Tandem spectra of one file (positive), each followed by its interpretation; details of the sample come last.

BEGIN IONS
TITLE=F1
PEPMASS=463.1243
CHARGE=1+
149.0950 11 C10H13O+
298.0447 8
313.0695 21 C17H13O6+ (loss of C5H10O5)
314.0706 9
328.0571 13
343.0806 75 C18H15O7+ (loss of C4H8O4)
344.0807 10
367.0840 11
368.0752 6
373.0919 8 C19H17O8+ (loss of C3H6O3)
397.0964 8
427.1024 15 C22H19O9+ (loss of 2 H2O)
445.1109 11 C22H21O10+ (loss of H2O)
463.1224 100 C22H23O11+ precursor
END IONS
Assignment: The ion is C22H23O11+. (p = 1.00). RT = 149 s

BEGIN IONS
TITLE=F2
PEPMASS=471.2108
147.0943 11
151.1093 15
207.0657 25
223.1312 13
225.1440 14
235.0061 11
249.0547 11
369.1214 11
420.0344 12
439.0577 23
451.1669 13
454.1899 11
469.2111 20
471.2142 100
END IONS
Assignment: Unknown. RT = 149 s

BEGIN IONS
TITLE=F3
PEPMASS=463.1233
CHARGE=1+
313.0727 11 C10H17O11+ (loss of C12H6)
314.0788 5
328.0550 4
329.0586 4
343.0796 35 C18H15O7+ (loss of C4H8O4)
344.0815 9
353.0970 3
367.0793 4 C20H15O7+ (loss of C2H8O4)
373.0913 3 C19H17O8+ (loss of C3H6O3)
409.0933 4 C22H17O8+ (loss of 3 H2O)
427.1039 11 C22H19O9+ (loss of 2 H2O)
445.1110 10 C22H21O10+ (loss of H2O)
446.1182 5
463.1226 100 C22H23O11+ precursor
END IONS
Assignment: The ion is C22H23O11+. Likely class: Flavonoids. (p = 1.00). RT = 150 s

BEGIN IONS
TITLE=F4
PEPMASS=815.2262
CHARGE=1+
85.0295 6 C4H5O2+
103.0400 6 C4H7O3+
127.0380 8 C6H7O3+
145.0496 8 C6H9O4+
249.0592 5 C9H13O8+
272.0754 3
289.0970 4
296.1111 3
300.0252 3
332.0518 18
347.0756 100 C17H15O8+
348.0822 17
653.1742 6
811.3418 3
END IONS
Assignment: Likely formula C35H42O22 ([M+H]+, ion C35H43O22+). (p = 0.92). RT = 150 s.
Possible structures for C35H42O22 [M+H]+ (probability): COc1cc(-c2oc3c(OC)c(O)cc(O)c3c(=O)c2OC2OC(COC(=O)CC(C)(O)CC(=O)OC3OC(CO)C(O)C(O)C3O)C(O)C(O)C2O)ccc1O, p=0.16; something else, p=0.84

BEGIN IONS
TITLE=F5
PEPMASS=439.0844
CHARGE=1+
93.0682 15 C7H9+
127.0385 21 C6H7O3+
177.0498 15 C8H14ClS+
188.0873 11
210.0723 13
231.0485 16 C13H11O2S+
234.9895 12
243.1525 14
271.0363 12
363.0624 25
407.0554 56 C17H21ClKN2O3S+ (loss of CH4O)
408.0676 19
437.2336 13
439.0814 100 C18H25ClKN2O4S+ precursor
END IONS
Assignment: Level 4: C18H25ClN2O4S | [M+K]+. RT = 151 s

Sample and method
Species: Citrus sinensis
MS platform: maXis 4G
Extract: ethanol (100%)
Material: leaf
Study: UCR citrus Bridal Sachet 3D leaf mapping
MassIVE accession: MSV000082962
